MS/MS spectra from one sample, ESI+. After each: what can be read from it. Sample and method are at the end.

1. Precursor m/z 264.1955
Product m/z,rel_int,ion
79.0550,6,C6H7+ (C10H19NO2 lost)
81.0703,6,C6H9+ (C10H17NO2 lost)
84.0813,8,C5H10N+ (C11H16O2 lost)
93.0703,8,C7H9+ (C9H17NO2 lost)
96.0814,10,C6H10N+ (C10H16O2 lost)
98.0968,52,C6H12N+ (C10H14O2 lost)
105.0702,9,C8H9+ (C8H17NO2 lost)
107.0858,44,C8H11+ (C8H15NO2 lost)
119.0856,6,C9H11+ (C7H15NO2 lost)
121.1013,148,
123.0805,7,C8H11O+ (C8H15NO lost)
123.1170,22,C9H15+ (C7H11NO2 lost)
124.1122,76,C8H14N+ (C8H12O2 lost)
125.0961,6,C8H13O+ (C8H13NO lost)
133.1011,6,
149.0962,36,C10H13O+ (C6H13NO lost)
165.1512,6,
167.1065,33,C10H15O2+ (C6H11N lost)
204.1025,6,
218.1171,15,
220.1326,7,
220.2060,20,C15H26N+ (CO2 lost)
232.1458,23,C15H20O2+•
234.1849,6,C15H24NO+ (CH2O lost)
246.1106,26,
246.1495,22,
246.1851,24,C16H24NO+ (H2O lost)
264.1956,999,precursor
Best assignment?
The ion is C16H26NO2+. Confidence 1.00. Retention 242 s.

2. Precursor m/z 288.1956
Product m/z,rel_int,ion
96.0812,39,C6H10N+ (C12H16O2 lost)
150.1277,271,C10H16N+ (C8H10O2 lost)
158.0955,9,
161.0961,12,C11H13O+ (C7H13NO lost)
173.1325,9,
212.1433,17,C15H18N+ (C3H8O2 lost)
235.1306,9,
253.1070,13,
253.1424,11,
270.1520,12,
270.1844,12,
271.1158,10,
288.1951,999,precursor
What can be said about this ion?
The ion is C18H26NO2+. Confidence 0.98. Retention 263 s.

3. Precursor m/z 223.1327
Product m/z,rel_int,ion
81.0704,177,C6H9+ (C7H10O3 lost)
93.0703,138,C7H9+ (C6H10O3 lost)
95.0496,206,C6H7O+ (C7H12O2 lost)
97.0652,318,C6H9O+ (C7H10O2 lost)
105.0702,146,C8H9+ (C5H10O3 lost)
107.0858,228,C8H11+ (C5H8O3 lost)
109.0651,817,C7H9O+ (C6H10O2 lost)
119.0856,175,C9H11+ (C4H8O3 lost)
121.0649,156,C8H9O+ (C5H10O2 lost)
121.1013,286,
123.0805,186,C8H11O+ (C5H8O2 lost)
133.1013,128,
135.0805,182,C9H11O+ (C4H8O2 lost)
135.1168,547,C10H15+ (C3H4O3 lost)
137.0961,146,C9H13O+ (C4H6O2 lost)
145.1011,307,C11H13+ (C2H6O3 lost)
149.0345,229,
149.0960,155,C10H13O+ (C3H6O2 lost)
159.1167,517,C12H15+ (CH2O2 + H2O lost)
163.1116,940,C11H15O+ (C2H4O2 lost)
165.0910,154,C10H13O2+ (C3H6O lost)
167.0700,138,C9H11O3+ (C4H8 lost)
177.1268,739,
178.1226,171,
187.1115,280,C13H15O+ (2 H2O lost)
205.1213,935,
206.1172,140,
223.1330,999,precursor
What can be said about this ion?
The ion is C13H19O3+. Confidence 1.00. Retention 260 s.

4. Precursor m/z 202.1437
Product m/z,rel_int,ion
97.0652,52,C6H9O+ (C4H11NO2 lost)
107.0858,162,C8H11+ (C2H9NO3 lost)
109.0650,80,C7H9O+ (C3H11NO2 lost)
121.1013,154,
125.0598,105,C7H9O2+ (C3H11NO lost)
125.0962,34,
131.0855,65,C10H11+ (H9NO3 lost)
139.1117,88,C9H15O+ (CH5NO2 lost)
143.0702,197,C7H11O3+ (C3H9N lost)
149.0960,190,C10H13O+ (2 H2O + NH3 lost)
161.0708,63,
167.1065,999,C10H15O2+ (H2O + NH3 lost)
184.0870,66,
185.0813,38,
185.1171,182,C10H17O3+ (NH3 lost)
Which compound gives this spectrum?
Ion C10H20NO3+, likely [M+NH4]+ of C10H16O3; structure open. Class: Lactones. Confidence 0.97. Retention 279 s.
Chance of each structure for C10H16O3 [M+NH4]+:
  CC(=O)CCCCC1CCC(=O)O1 (in silico): 17%
  CC(=O)CCC1CC(=O)OC1(C)C: 3%
  6,6-dimethyl-5-(2-oxopropyl)oxan-2-one, CC(=O)CC1CCC(=O)OC1(C)C: 3%
  other: 77%

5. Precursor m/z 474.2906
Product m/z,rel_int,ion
87.0446,999,C4H7O2+
89.0602,212,C4H9O2+
131.0703,35,
133.0860,128,
What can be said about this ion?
Ion C20H44NO11+, likely [M+NH4]+ of C20H40O11; structure open. Class: Organooxygen compounds. Confidence 1.00. Retention 286 s.
Chance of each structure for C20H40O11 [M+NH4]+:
  CC(=O)OCCOCCOCCOCCOCCOCCOCCOCCOCCO (in silico): 23%
  other: 77%

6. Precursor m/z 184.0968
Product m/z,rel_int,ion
96.0812,37,
110.0604,61,C6H8NO+ (C3H6O2 lost)
122.0967,32,
124.0758,999,C7H10NO+ (C2H4O2 lost)
138.0912,251,C8H12NO+ (CH2O2 lost)
166.0859,252,C9H12NO2+ (H2O lost)
166.1226,267,
184.0969,533,precursor
What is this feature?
The ion is C9H14NO3+. Confidence 1.00. Retention 239 s.

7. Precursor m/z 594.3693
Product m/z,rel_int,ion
87.0446,125,C4H7O2+
89.0602,999,C4H9O2+
99.0445,39,
101.0601,144,C5H9O2+
131.0704,33,
133.0860,845,
145.0859,132,C7H13O3+
177.1122,187,C8H17O4+
189.1123,33,
195.1223,46,C8H19O5+
239.1480,43,
283.1749,35,
577.3419,93,
Which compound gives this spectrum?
Ion C25H56NO14+, likely [M+NH4]+ of C25H52O14; structure open. Class: Glycerolipids. Confidence 0.97. Retention 251 s.
Chance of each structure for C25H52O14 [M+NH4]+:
  OCCOCCOCCOCCOCCOCCOCC(O)COCCOCCOCCOCCOCCO (in silico): 7%
  OCCOCCOCCOCCOCCOCCOCCOCCOCCOCCOCCOCC(O)CO (in silico): 5%
  COC(O)COCCOCCOCCOCCOCCOCCOCCOCCOCCOCCOCCO: 4%
  OCCOCCOCCOCCOCCOCCOCCOCC(O)COCCOCCOCCOCCO (in silico): 3%
  other: 81%

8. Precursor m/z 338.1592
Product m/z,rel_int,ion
89.0602,999,C4H9O2+
124.0757,88,
133.0860,453,
173.0968,65,C12H13O+ (C5H11NO5 lost)
177.1132,179,C8H17O4+ (C9H7NO2 lost)
188.1025,70,
191.1064,83,C12H15O2+ (C5H9NO4 lost)
215.1067,62,C14H15O2+ (C3H9NO4 lost)
224.1651,70,C13H22NO2+ (C4H2O4 lost)
229.1224,108,C15H17O2+ (C2H7NO4 lost)
257.1173,157,C16H17O3+ (CH7NO3 lost)
267.1409,90,
274.1493,78,
275.1273,187,
283.1743,73,
285.1162,96,
285.1495,92,
300.1904,69,
302.1423,103,
302.1777,86,
303.1248,283,
303.1607,141,
320.1526,259,
320.1877,116,
320.2234,103,
321.1356,500,
321.1718,114,
338.1619,487,precursor
Identity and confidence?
The ion is C17H24NO6+. Confidence 0.98. Retention 282 s.

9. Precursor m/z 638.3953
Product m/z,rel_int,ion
87.0445,114,C4H7O2+
89.0602,999,C4H9O2+
101.0601,124,C5H9O2+
131.0705,32,
133.0859,730,
145.0860,85,C7H13O3+
177.1122,167,C8H17O4+
621.3679,55,
What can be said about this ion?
Ion C27H60NO15+, likely [M+NH4]+ of C27H56O15; structure open. Class: Glycerolipids. Confidence 0.95. Retention 261 s.
Chance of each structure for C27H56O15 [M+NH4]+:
  OCCOCCOCCOCCOCCOCCOCCOCCOCCOCCOCCOCOCCOCCO: 11%
  OCCOCCOCCOCCOCCOCCOCC(O)COCCOCCOCCOCCOCCOCCO (in silico): 10%
  other: 79%

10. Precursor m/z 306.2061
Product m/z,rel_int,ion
81.0705,19,C6H9+
85.0655,15,C5H9O+
93.0704,20,C7H9+
95.0860,13,C7H11+
97.0651,37,C6H9O+
98.0970,22,C6H12N+
99.0807,19,C6H11O+
107.0860,17,C8H11+ (C10H17NO3 lost)
111.0808,14,C7H11O+ (C11H17NO2 lost)
120.0810,13,C8H10N+ (C10H18O3 lost)
124.0761,21,C7H10NO+ (C11H18O2 lost)
125.0961,76,C8H13O+ (C10H15NO2 lost)
138.1276,18,C9H16N+ (C9H12O3 lost)
143.1066,47,C8H15O2+ (C10H13NO lost)
160.1118,33,C11H14N+ (C7H14O3 lost)
216.1377,15,
223.1691,21,C14H23O2+ (C4H5NO lost)
234.1491,36,C14H20NO2+ (C4H8O lost)
241.1794,68,
252.1961,32,C15H26NO2+ (C3H2O lost)
260.1275,18,
270.1839,20,
270.2090,35,
288.1251,37,
288.1611,48,
288.1960,194,C18H26NO2+ (H2O lost)
289.1541,17,
306.2064,999,precursor
Identity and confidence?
The ion is C18H28NO3+. Confidence 0.99. Retention 265 s.

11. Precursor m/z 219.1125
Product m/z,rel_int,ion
120.0810,35,
132.0443,37,
132.0808,62,C9H10N+ (C3H5NO2 lost)
159.0915,686,C10H11N2+ (C2H4O2 lost)
160.0755,999,C10H10NO+ (C2H5NO lost)
177.1021,393,C10H13N2O+ (C2H2O lost)
187.1226,31,
201.1024,184,C12H13N2O+ (H2O lost)
201.1386,36,
219.1131,670,precursor
What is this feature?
Ion C12H15N2O2+, likely [M+H]+ of C12H14N2O2; structure open. Class: Indoles and derivatives. Confidence 0.99. Retention 233 s.
Chance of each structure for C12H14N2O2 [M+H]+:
  N-Acetylserotonin, CC(=O)NCCc1c[nH]c2ccc(O)cc12: 11%
  3a-acetoxyl-1,2,3,3a,8,8a-hexahydropyrrolo-[2,3-b]indol, CC(=O)OC12CCNC1Nc1ccccc12: 3%
  other: 86%

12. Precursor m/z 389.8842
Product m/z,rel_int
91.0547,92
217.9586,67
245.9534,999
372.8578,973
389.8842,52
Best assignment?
Unassigned. Retention 253 s.

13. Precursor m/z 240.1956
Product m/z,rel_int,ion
86.0606,155,C4H8NO+ (C10H18O lost)
87.0446,305,C4H7O2+ (C10H19N lost)
98.0604,66,C5H8NO+ (C9H18O lost)
104.0709,999,C4H10NO2+ (C10H16 lost)
116.0708,96,C5H10NO2+ (C9H16 lost)
170.1174,102,C9H16NO2+ (C5H10 lost)
172.1331,519,C9H18NO2+ (C5H8 lost)
240.1956,704,precursor
Best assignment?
Ion C14H26NO2+, likely [M+H]+ of C14H25NO2; structure open. Confidence 0.93. Retention 296 s.
Chance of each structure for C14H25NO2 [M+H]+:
  CC(C)=CCN(CC=C(C)C)CCCC(=O)O (in silico): 11%
  other: 89%

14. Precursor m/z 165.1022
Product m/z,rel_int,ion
79.0548,33,
124.0757,919,C7H10NO+ (C2H3N lost)
147.0915,999,C9H11N2+ (H2O lost)
152.0705,626,
165.1021,712,precursor
What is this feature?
The ion is C9H13N2O+. Class: Pyridines and derivatives. Confidence 1.00. Retention 246 s.

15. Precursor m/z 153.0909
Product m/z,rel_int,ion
91.0547,86,C7H7+ (C2H6O2 lost)
93.0703,675,C7H9+ (C2H4O2 lost)
95.0495,61,C6H7O+ (C3H6O lost)
107.0858,69,C8H11+ (CH2O2 lost)
111.0444,52,C6H7O2+ (C3H6 lost)
111.0807,999,C7H11O+ (C2H2O lost)
125.0598,33,
125.0962,44,C8H13O+ (CO lost)
135.0804,35,
153.0909,126,precursor
Which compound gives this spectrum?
The ion is C9H13O2+. Confidence 1.00. Retention 253 s.

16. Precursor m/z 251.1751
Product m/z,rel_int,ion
163.1233,27,C10H15N2+ (C4H8O2 lost)
205.1699,140,C13H21N2+ (CH2O2 lost)
206.1173,35,C12H16NO2+ (C2H7N lost)
233.1273,29,
233.1647,620,C14H21N2O+ (H2O lost)
234.1122,51,
251.1752,999,precursor
Which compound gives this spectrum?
Ion C14H23N2O2+, likely [M+H]+ of C14H22N2O2; structure open. Confidence 0.97. Retention 242 s.

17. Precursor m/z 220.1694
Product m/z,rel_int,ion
84.0813,15,
91.0547,58,C7H7+ (C7H15NO lost)
106.0654,36,C7H8N+ (C7H14O lost)
117.0700,15,
129.0699,23,
131.0855,43,C10H11+ (C4H11NO lost)
143.0854,25,C11H11+ (C3H11NO lost)
202.0861,16,
202.1589,458,C14H20N+ (H2O lost)
220.1695,999,precursor
Identity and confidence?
Ion C14H22NO+, likely [M+H]+ of C14H21NO; structure open. Confidence 0.98. Retention 264 s.

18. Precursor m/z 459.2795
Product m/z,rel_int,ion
87.0446,72,C4H7O2+
89.0602,999,C4H9O2+
133.0860,577,
177.1122,103,C8H17O4+
Annotation?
The ion is C20H43O11+. Class: Organooxygen compounds. Confidence 0.99. Retention 244 s.

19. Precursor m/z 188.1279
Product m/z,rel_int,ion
83.0861,233,C6H11+ (C3H7NO3 lost)
93.0703,170,C7H9+ (C2H9NO3 lost)
97.0652,77,C6H9O+ (C3H9NO2 lost)
107.0858,163,C8H11+ (CH7NO3 lost)
111.0807,956,C7H11O+ (C2H7NO2 lost)
125.0962,999,C8H13O+ (CH5NO2 lost)
153.0909,504,C9H13O2+ (H2O + NH3 lost)
171.1014,147,C9H15O3+ (NH3 lost)
Identity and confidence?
The ion is C9H18NO3+. Class: Lactones. Confidence 1.00. Retention 257 s.

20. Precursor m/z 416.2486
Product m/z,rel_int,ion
87.0447,51,C4H7O2+
89.0602,999,C4H9O2+
117.0550,32,
133.0859,713,
176.1069,73,C11H14NO+
177.1121,191,C8H17O4+
205.1068,72,C9H17O5+
221.1379,35,
283.1746,38,
327.2073,31,
363.1497,50,
371.2274,229,C16H35O9+ (CH3NO lost)
381.1547,53,
399.2307,66,
416.2522,286,precursor
Best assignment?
Ion C17H38NO10+, likely [M+NH4]+ of C17H34O10; structure open. Confidence 0.91. Retention 255 s.
Chance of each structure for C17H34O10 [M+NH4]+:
  O=COCCOCCOCCOCCOCCOCCOCCOCCO (in silico): 20%
  other: 80%

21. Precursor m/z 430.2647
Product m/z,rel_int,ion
87.0446,999,C4H7O2+
89.0602,148,C4H9O2+
133.0859,100,
Identity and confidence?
Ion C18H40NO10+, likely [M+NH4]+ of C18H36O10; structure open. Confidence 1.00. Retention 272 s.
Chance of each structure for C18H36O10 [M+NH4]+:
  CC(=O)OCCOCCOCCOCCOCCOCCOCCOCCO (in silico): 19%
  OCCOCCOCCOC=COCCOCCOCCOCCOCCO: 4%
  other: 77%

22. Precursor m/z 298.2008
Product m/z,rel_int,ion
83.0496,57,C5H7O+
84.0813,153,C5H10N+
85.0653,39,
95.0859,40,C7H11+
105.0702,49,C8H9+ (C8H19NO4 lost)
107.0858,67,C8H11+ (C8H17NO4 lost)
109.0650,175,C7H9O+ (C9H19NO3 lost)
109.1015,70,C8H13+ (C8H15NO4 lost)
119.0857,43,C9H11+ (C7H17NO4 lost)
123.0805,411,C8H11O+ (C8H17NO3 lost)
127.0754,165,C7H11O2+ (C9H17NO2 lost)
133.1013,37,
135.0804,50,C9H11O+ (C7H17NO3 lost)
137.0959,46,C9H13O+ (C7H15NO3 lost)
151.1117,74,C10H15O+ (C6H13NO3 lost)
154.1225,32,
161.0959,35,
179.1064,183,C11H15O2+ (C5H13NO2 lost)
197.1171,989,C11H17O3+ (C5H11NO lost)
215.1276,78,C11H19O4+ (C5H9N lost)
217.1211,34,
254.2110,45,
263.1275,104,
280.1190,33,
280.1556,46,
280.1906,135,C16H26NO3+ (H2O lost)
281.1379,286,
298.2010,999,precursor
Identity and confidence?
Ion formula probably C16H28NO4+. Confidence 0.68. Retention 236 s.

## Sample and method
Source given for the study: environmental samples
Instrument: Q Exactive
Run details: storage ph: 7; dose: 0 ng; setting: coastal seawater pier; time: 20 h; treatment: xenobiotic mix spike; material: seawater extracted on PPL resin
Project: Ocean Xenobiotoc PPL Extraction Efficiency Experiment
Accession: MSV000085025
